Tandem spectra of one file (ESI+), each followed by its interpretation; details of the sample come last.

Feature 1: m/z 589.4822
311.2583 100 = C19H35O3+
81.0701 73 = C6H9+
589.4827 69 = C37H65O5+ precursor
95.0856 64 = C7H11+
335.2586 64 = C21H35O3+
121.1013 51
261.2217 46 = C18H29O+
571.4719 46 = C37H63O4+ loss of H2O
135.1169 42 = C10H15+
109.1013 42 = C8H13+
93.0700 36 = C7H9+
83.0858 34 = C6H11+
107.0856 33 = C8H11+
123.1169 26
149.1326 25 = C11H17+
79.0545 22 = C6H7+
97.1013 18 = C7H13+
133.1012 17 = C10H13+
119.0856 17 = C9H11+
159.1169 15 = C12H15+
173.1328 15 = C13H17+
145.1015 15 = C11H13+
243.2109 15 = C18H27+
147.1169 15 = C11H15+
131.0856 14 = C10H11+
497.4354 14 = C34H57O2+ loss of C3H8O3
161.1329 14 = C12H17+
137.1326 13 = C10H17+
Call: Composition C37H65O5+; not identified further. Likely class: Glycerolipids. Retention 9.2 min.

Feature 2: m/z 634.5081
634.5112 100 = C35H72NO6S+ precursor
348.2573 92 = C18H38NO3S+
366.2678 71 = C18H40NO4S+
124.0064 57 = C2H6NO3S+
334.2412 44 = C17H36NO3S+
352.2513 40 = C17H38NO4S+
616.5000 35 = C35H70NO5S+ loss of H2O
378.2679 32 = C19H40NO4S+
360.2574 22 = C19H38NO3S+
95.0856 19 = C7H11+
598.4844 17
81.0701 13 = C6H9+
109.1012 11 = C8H13+
83.0859 11 = C6H11+
278.2852 10 = C19H36N+
97.1012 10 = C7H13+
266.2847 10 = C18H36N+
602.4812 9 = C34H68NO5S+ loss of CH4O
396.2769 9 = C19H42NO5S+
123.1169 7
584.4724 7 = C34H66NO4S+ loss of CH6O2
252.2685 7 = C17H34N+
105.9958 7 = C2H4NO2S+
91.9057 6
135.1172 5 = C10H15+
268.2637 4 = C17H34NO+
121.1016 3
154.0165 3
Call: Ion formula probably C35H72NO6S+. Retention 9.3 min.

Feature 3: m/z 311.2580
311.2583 100 = C19H35O3+ precursor
83.0857 26 = C6H11+
81.0701 25 = C6H9+
95.0856 24 = C7H11+
97.1013 20 = C7H13+
121.1013 18
135.1169 18 = C10H15+ loss of C9H20O3
93.0700 12 = C7H9+
109.1014 11 = C8H13+
107.0857 10 = C8H11+
149.1328 7 = C11H17+ loss of C8H18O3
123.1169 6
219.2110 6 = C16H27+ loss of C3H8O3
79.0545 6 = C6H7+
97.0651 6 = C6H9O+
237.2214 6 = C16H29O+ loss of C3H6O2
111.0806 5 = C7H11O+
111.1167 5 = C8H15+
137.1328 4 = C10H17+ loss of C9H18O3
163.1481 3 = C12H19+ loss of C7H16O3
125.0964 3 = C8H13O+ loss of C11H22O2
85.1011 3 = C6H13+
139.1121 3 = C9H15O+ loss of C10H20O2
99.0804 2 = C6H11O+
153.1271 2 = C10H17O+ loss of C9H18O2
91.9058 1
177.1637 1 = C13H21+ loss of C6H14O3
85.0651 1 = C5H9O+
Call: Composition C19H35O3+; not identified further. Likely class: Glycerolipids. Retention 9.6 min.

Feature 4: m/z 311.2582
311.2582 100 = C19H35O3+ precursor
83.0857 29 = C6H11+
81.0701 27 = C6H9+
121.1014 21
95.0856 20 = C7H11+
135.1169 16 = C10H15+ loss of C9H20O3
97.1013 16 = C7H13+
93.0700 13 = C7H9+
107.0857 11 = C8H11+
123.1168 8
149.1325 7 = C11H17+ loss of C8H18O3
109.1013 7 = C8H13+
237.2215 7 = C16H29O+ loss of C3H6O2
79.0547 6 = C6H7+
219.2108 6 = C16H27+ loss of C3H8O3
111.0804 6 = C7H11O+
125.0964 6 = C8H13O+ loss of C11H22O2
111.1170 6 = C8H15+
137.1327 5 = C10H17+ loss of C9H18O3
97.0649 5 = C6H9O+
163.1481 4 = C12H19+ loss of C7H16O3
139.1121 3 = C9H15O+ loss of C10H20O2
85.1013 3 = C6H13+
Call: Composition C19H35O3+; not identified further. Likely class: Glycerolipids. Retention 9.5 min.

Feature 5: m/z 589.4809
589.4819 100 = C37H65O5+ precursor
311.2583 95 = C19H35O3+
95.0856 74 = C7H11+
81.0701 73 = C6H9+
335.2579 56 = C21H35O3+
571.4713 54 = C37H63O4+ loss of H2O
109.1013 50 = C8H13+
121.1013 47
261.2215 46 = C18H29O+
135.1169 43 = C10H15+
107.0856 33 = C8H11+
93.0700 33 = C7H9+
83.0857 31 = C6H11+
123.1169 30
149.1325 26 = C11H17+
97.1013 20 = C7H13+
133.1012 20 = C10H13+
79.0545 19 = C6H7+
334.2415 19
353.2551 17
352.2521 16
145.1013 15 = C11H13+
119.0857 15 = C9H11+
173.1328 15 = C13H17+
137.1327 15 = C10H17+
131.0856 15 = C10H11+
147.1170 14 = C11H15+
124.0065 14
Call: Ion C37H65O5+, likely [M+H]+ of C37H64O5; structure open. Likely class: Glycerolipids. Retention 9.1 min.

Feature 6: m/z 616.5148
116.0707 100 = C5H10NO2+
84.0446 85 = C4H6NO+
598.5039 35 = C35H68NO6+ loss of H2O
114.0550 22 = C5H8NO2+
312.2535 19 = C18H34NO3+
308.2586 17 = C19H34NO2+
272.2588 17 = C16H34NO2+
294.2434 16 = C18H32NO2+
234.2219 15 = C16H28N+
566.4777 13 = C34H64NO5+ loss of CH6O2
616.5133 13 = C35H70NO7+ precursor
98.0602 13 = C5H8NO+
326.2697 13 = C19H36NO3+
580.4932 11 = C35H66NO5+ loss of 2 H2O
146.0812 10 = C6H12NO3+
130.0863 10 = C6H12NO2+
254.2479 9 = C16H32NO+
330.2638 9 = C18H36NO4+
235.2059 8 = C16H27O+
584.4893 8 = C34H66NO6+ loss of CH4O
370.2956 8 = C21H40NO4+
95.0856 8 = C7H11+
277.2162 6 = C18H29O2+
81.0701 6 = C6H9+
340.2840 5 = C20H38NO3+
276.2325 5 = C18H30NO+
322.2743 5 = C20H36NO2+
97.1013 5 = C7H13+
Call: Ion C35H70NO7+, likely [M+H]+ of C35H69NO7; structure open. Retention 9.7 min.

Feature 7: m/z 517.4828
95.0856 100 = C7H11+
81.0701 82 = C6H9+
109.1013 69 = C8H13+
97.1013 43 = C7H13+
123.1170 41
83.0858 38 = C6H11+
135.1169 24 = C10H15+
121.1015 24
445.4411 23 = C31H57O+ loss of H8O4
427.4329 16
463.4515 15 = C31H59O2+ loss of 3 H2O
111.1169 15 = C8H15+
137.1328 14 = C10H17+
481.4615 11 = C31H61O3+ loss of 2 H2O
93.0699 10 = C7H9+
79.0544 10 = C6H7+
149.1326 9 = C11H17+
151.1480 8 = C11H19+
165.1638 7 = C12H21+
107.0854 7 = C8H11+
125.1329 7 = C9H17+
163.1481 6 = C12H19+
91.9054 6
183.1743 5 = C12H23O+
305.2827 4
179.1777 4
389.7888 3
91.9003 3
Call: Ion C31H65O5+, likely [M+H]+ of C31H64O5; structure open. Likely class: Fatty Acyls. Retention 9.4 min.

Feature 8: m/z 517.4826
95.0856 100 = C7H11+
81.0701 80 = C6H9+
109.1012 75 = C8H13+
83.0857 37 = C6H11+
445.4401 35 = C31H57O+ loss of H8O4
97.1012 35 = C7H13+
123.1171 31
135.1171 26 = C10H15+
121.1015 26
427.4297 18 = C31H55+ loss of H10O5
111.1168 16 = C8H15+
149.1327 16 = C11H17+
463.4501 14 = C31H59O2+ loss of 3 H2O
137.1328 13 = C10H17+
93.0701 12 = C7H9+
151.1481 10 = C11H19+
165.1639 9 = C12H21+
79.0545 8 = C6H7+
107.0857 8 = C8H11+
91.9044 7
125.1323 7 = C9H17+
481.4613 7 = C31H61O3+ loss of 2 H2O
179.1803 6 = C13H23+
261.7732 5
466.8898 4
472.1720 4
294.0919 4
353.9678 4
Call: Ion C31H65O5+, likely [M+H]+ of C31H64O5; structure open. Likely class: Fatty Acyls. Retention 9.6 min.

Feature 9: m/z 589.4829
313.2739 100 = C19H37O3+
259.2060 44 = C18H27O+
161.1327 41 = C12H17+
241.1951 36 = C18H25+
95.0856 26 = C7H11+
175.1484 25 = C13H19+
333.2430 25 = C21H33O3+
81.0702 19 = C6H9+
589.4827 17 = C37H65O5+ precursor
119.0856 15 = C9H11+
85.1014 13 = C6H13+
133.1013 13 = C10H13+
109.1013 13 = C8H13+
147.1168 13 = C11H15+
105.0700 11 = C8H9+
159.1171 10 = C12H15+
571.4719 10 = C37H63O4+ loss of H2O
173.1327 10 = C13H17+
83.0858 10 = C6H11+
91.0543 10 = C7H7+
171.1171 9 = C13H15+
93.0701 9 = C7H9+
121.1012 9
145.1013 8 = C11H13+
149.1329 7 = C11H17+
185.1333 7 = C14H17+
97.1013 7 = C7H13+
199.1484 6 = C15H19+
Call: Ion C37H65O5+, likely [M+H]+ of C37H64O5; structure open. Likely class: Glycerolipids. Retention 9.4 min.

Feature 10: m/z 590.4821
352.2519 100 = C17H38NO4S+
334.2415 100 = C17H36NO3S+
124.0064 43 = C2H6NO3S+
348.2572 22 = C18H38NO3S+
366.2679 21 = C18H40NO4S+
572.4716 19 = C33H66NO4S+ loss of H2O
95.0857 12 = C7H11+
109.1013 10 = C8H13+
252.2689 10 = C17H34N+
81.0701 10 = C6H9+
83.0857 8
97.1015 5
123.1169 5
256.2640 4 = C16H34NO+
105.9958 4
590.4848 3 = C33H68NO5S+ precursor
266.2841 3
111.1171 2
85.1013 2
Call: Level 3: C33H67NO5S | [M+H]+ | CCCCCCCCCCCCCCCC(O)C(CS(=O)(=O)O)NC(=O)CCCCCCCCCCCCCC or isomer Branching and double-bond position are not determined by this spectrum. Retention 9.3 min.

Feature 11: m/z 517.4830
95.0857 100 = C7H11+
81.0701 78 = C6H9+
109.1012 59 = C8H13+
97.1013 41 = C7H13+
123.1169 36
83.0857 30 = C6H11+
445.4399 25 = C31H57O+ loss of H8O4
121.1012 23
137.1324 20 = C10H17+
135.1170 18 = C10H15+
111.1168 17 = C8H15+
463.4518 16 = C31H59O2+ loss of 3 H2O
427.4327 13
149.1327 11 = C11H17+
93.0701 8 = C7H9+
151.1485 8 = C11H19+
107.0857 7 = C8H11+
291.2676 6
165.1644 6 = C12H21+
179.1796 5 = C13H23+
481.4601 5
163.1481 5 = C12H19+
105.0702 5 = C8H9+
125.1328 5 = C9H17+
79.0545 4
319.3004 4
177.1635 3
447.3441 3
Call: Ion C31H65O5+, likely [M+H]+ of C31H64O5; structure open. Likely class: Fatty Acyls. Retention 9.3 min.

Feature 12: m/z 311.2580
311.2582 100 = C19H35O3+ precursor
81.0701 26 = C6H9+
83.0858 24 = C6H11+
95.0856 22 = C7H11+
121.1013 21
97.1013 20 = C7H13+
135.1169 16 = C10H15+ loss of C9H20O3
93.0700 13 = C7H9+
109.1011 12 = C8H13+
107.0856 10 = C8H11+
149.1328 10 = C11H17+ loss of C8H18O3
123.1169 9
79.0543 8 = C6H7+
111.1168 7 = C8H15+
111.0803 5 = C7H11O+
85.1013 5 = C6H13+
163.1484 5 = C12H19+ loss of C7H16O3
237.2218 4 = C16H29O+ loss of C3H6O2
219.2115 4 = C16H27+ loss of C3H8O3
137.1320 4 = C10H17+ loss of C9H18O3
153.1270 4 = C10H17O+ loss of C9H18O2
97.0649 3 = C6H9O+
139.1116 3 = C9H15O+ loss of C10H20O2
125.0957 2 = C8H13O+ loss of C11H22O2
85.0651 2 = C5H9O+
265.2440 2
209.1157 2
306.9033 2
Call: Composition C19H35O3+; not identified further. Likely class: Glycerolipids. Retention 9.2 min.

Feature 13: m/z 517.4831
95.0857 100 = C7H11+
81.0701 83 = C6H9+
109.1013 61 = C8H13+
97.1013 50 = C7H13+
123.1170 39
83.0857 36 = C6H11+
445.4406 30 = C31H57O+ loss of H8O4
135.1170 28 = C10H15+
121.1014 25
111.1169 22 = C8H15+
137.1326 19 = C10H17+
427.4300 14 = C31H55+ loss of H10O5
151.1483 12 = C11H19+
463.4524 11 = C31H59O2+ loss of 3 H2O
149.1327 10 = C11H17+
107.0856 10 = C8H11+
165.1642 9 = C12H21+
79.0544 8 = C6H7+
481.4626 7 = C31H61O3+ loss of 2 H2O
91.9038 7
93.0700 7 = C7H9+
179.1793 5 = C13H23+
447.9769 4
163.1481 4
429.8818 4
233.2255 3
91.0543 3
471.1004 3
Call: Ion C31H65O5+, likely [M+H]+ of C31H64O5; structure open. Likely class: Fatty Acyls. Retention 9.2 min.

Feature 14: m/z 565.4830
311.2584 100 = C19H35O3+
547.4730 27 = C35H63O4+ loss of H2O
81.0702 26 = C6H9+
313.2740 25 = C19H37O3+
95.0856 23 = C7H11+
83.0858 20 = C6H11+
97.1013 15 = C7H13+
135.1169 14 = C10H15+
121.1012 14
109.1014 12 = C8H13+
309.2430 11 = C19H33O3+
123.1168 9
93.0700 9 = C7H9+
237.2211 8 = C16H29O+
107.0857 7 = C8H11+
149.1323 7 = C11H17+
219.2114 5 = C16H27+
111.1172 5 = C8H15+
79.0544 4 = C6H7+
137.1330 4 = C10H17+
97.0650 4 = C6H9O+
85.1015 4 = C6H13+
111.0807 4
565.4842 3 = C35H65O5+ precursor
139.1118 3
163.1485 3
310.3106 2
125.0963 2
Call: Composition C35H65O5+; not identified further. Likely class: Glycerolipids. Retention 9.6 min.

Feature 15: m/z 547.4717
547.4727 100 = C35H63O4+ precursor
81.0701 50 = C6H9+
95.0856 45 = C7H11+
121.1013 30
83.0858 27 = C6H11+
135.1169 26 = C10H15+
97.1013 23 = C7H13+
93.0700 19 = C7H9+
109.1014 19 = C8H13+
237.2215 15 = C16H29O+
123.1169 14
107.0858 12 = C8H11+
149.1328 10 = C11H17+
79.0546 9 = C6H7+
219.2111 8 = C16H27+
137.1325 7 = C10H17+
111.1167 6 = C8H15+
210.1857 5
111.0805 4 = C7H11O+
99.0806 4 = C6H11O+
163.1483 3 = C12H19+
311.2602 3
97.0644 3 = C6H9O+
91.9041 3
139.1120 3 = C9H15O+
85.1013 3 = C6H13+
91.0547 2 = C7H7+
125.0965 2 = C8H13O+
Call: Composition C35H63O4+; not identified further. Likely class: Glycerolipids. Retention 9.5 min.

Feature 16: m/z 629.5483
84.0446 100 = C4H6NO+
594.5112 41 = C36H68NO5+ loss of H2O + NH3
312.2538 41 = C18H34NO3+
612.5215 40 = C36H70NO6+ loss of NH3
294.2431 40 = C18H32NO2+
330.2638 37 = C18H36NO4+
629.5522 28 = C36H73N2O6+ precursor
300.2908 27 = C18H38NO2+
611.5369 27 = C36H71N2O5+ loss of H2O
114.0550 18 = C5H8NO2+
98.0601 14 = C5H8NO+
295.2274 13 = C18H31O3+
102.0551 12 = C4H8NO2+
128.0705 11 = C6H10NO2+
311.2699 8 = C18H35N2O2+
234.2224 8 = C16H28N+
276.2319 8 = C18H30NO+
235.2056 8 = C16H27O+
576.4976 7 = C36H66NO4+ loss of 2 H2O + NH3
101.0708 7 = C4H9N2O+
97.1013 7 = C7H13+
81.0702 7 = C6H9+
277.2173 7 = C18H29O2+
83.0859 6 = C6H11+
293.2592 5 = C18H33N2O+
91.9018 5
95.0857 4 = C7H11+
116.0707 4 = C5H10NO2+
Call: Ion C36H73N2O6+, likely [M+H]+ of C36H72N2O6; structure open. Retention 9.4 min.

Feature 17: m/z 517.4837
95.0857 100 = C7H11+
81.0701 76 = C6H9+
109.1013 56 = C8H13+
83.0857 34 = C6H11+
97.1014 32 = C7H13+
123.1170 27
445.4423 21 = C31H57O+ loss of H8O4
135.1167 20 = C10H15+
111.1170 18 = C8H15+
121.1014 18
427.4308 17 = C31H55+ loss of H10O5
137.1326 16 = C10H17+
149.1329 11 = C11H17+
93.0699 10 = C7H9+
463.4502 10 = C31H59O2+ loss of 3 H2O
107.0856 9 = C8H11+
165.1637 8 = C12H21+
151.1484 8 = C11H19+
481.4645 8
125.1327 6 = C9H17+
179.1803 5 = C13H23+
79.0545 5 = C6H7+
309.2796 5
105.0701 5 = C8H9+
191.1785 4
163.1492 4 = C12H19+
219.2107 4
434.9550 4
Call: Ion C31H65O5+, likely [M+H]+ of C31H64O5; structure open. Likely class: Fatty Acyls. Retention 9.4 min.

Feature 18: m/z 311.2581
311.2581 100 = C19H35O3+ precursor
83.0857 37 = C6H11+
81.0701 29 = C6H9+
121.1012 25
95.0856 23 = C7H11+
135.1169 20 = C10H15+ loss of C9H20O3
97.1013 19 = C7H13+
93.0699 14 = C7H9+
107.0856 12 = C8H11+
109.1013 9 = C8H13+
79.0544 9 = C6H7+
149.1326 8 = C11H17+ loss of C8H18O3
123.1168 7
97.0649 7 = C6H9O+
219.2108 6 = C16H27+ loss of C3H8O3
111.0805 6 = C7H11O+
237.2213 5 = C16H29O+ loss of C3H6O2
111.1169 5 = C8H15+
125.0961 4 = C8H13O+ loss of C11H22O2
137.1325 4 = C10H17+ loss of C9H18O3
139.1117 4 = C9H15O+ loss of C10H20O2
85.1013 3 = C6H13+
163.1482 3 = C12H19+ loss of C7H16O3
99.0807 3 = C6H11O+
153.1271 2 = C10H17O+ loss of C9H18O2
177.1640 2 = C13H21+ loss of C6H14O3
85.0652 1
83.0493 1
Call: Composition C19H35O3+; not identified further. Likely class: Glycerolipids. May be an in-source fragment of scan 14. Retention 9.7 min.

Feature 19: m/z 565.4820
311.2581 100 = C19H35O3+
547.4731 25 = C35H63O4+ loss of H2O
313.2737 24 = C19H37O3+
95.0856 24 = C7H11+
81.0701 21 = C6H9+
83.0857 19 = C6H11+
121.1015 15
135.1170 14 = C10H15+
109.1014 12 = C8H13+
97.1013 10 = C7H13+
93.0700 9 = C7H9+
282.2791 9
309.2434 8 = C19H33O3+
123.1167 8
237.2223 8 = C16H29O+
107.0856 7 = C8H11+
310.3114 6
149.1324 6 = C11H17+
219.2119 5 = C16H27+
111.1167 4 = C8H15+
565.4824 4 = C35H65O5+ precursor
111.0808 4 = C7H11O+
91.9057 4
97.0650 4
137.1323 4
79.0545 3
85.1017 3
139.1125 3
Call: Composition C35H65O5+; not identified further. Likely class: Glycerolipids. Retention 9.7 min.

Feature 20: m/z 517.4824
95.0856 100 = C7H11+
81.0702 83 = C6H9+
109.1013 66 = C8H13+
362.1969 51
97.1014 40 = C7H13+
83.0857 36 = C6H11+
123.1169 36
418.2581 28
445.4407 27 = C31H57O+ loss of H8O4
121.1014 25
361.1930 25
135.1172 24 = C10H15+
474.3241 19
111.1168 19 = C8H15+
137.1326 19 = C10H17+
463.4539 17
306.1337 16
149.1328 14 = C11H17+
427.4302 12 = C31H55+ loss of H10O5
305.1295 11
151.1484 11 = C11H19+
107.0858 10 = C8H11+
165.1644 9 = C12H21+
163.1482 9 = C12H19+
481.4640 8
93.0699 7 = C7H9+
79.0545 7 = C6H7+
417.2545 7
Call: Ion C31H65O5+, likely [M+H]+ of C31H64O5; structure open. Likely class: Fatty Acyls. Retention 9.1 min.

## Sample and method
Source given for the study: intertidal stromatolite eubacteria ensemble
Instrument: Q Exactive
Preparation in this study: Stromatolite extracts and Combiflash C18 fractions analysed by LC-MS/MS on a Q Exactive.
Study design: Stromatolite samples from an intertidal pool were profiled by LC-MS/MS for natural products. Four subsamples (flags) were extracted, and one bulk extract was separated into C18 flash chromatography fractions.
Setting: intertidal pool
Data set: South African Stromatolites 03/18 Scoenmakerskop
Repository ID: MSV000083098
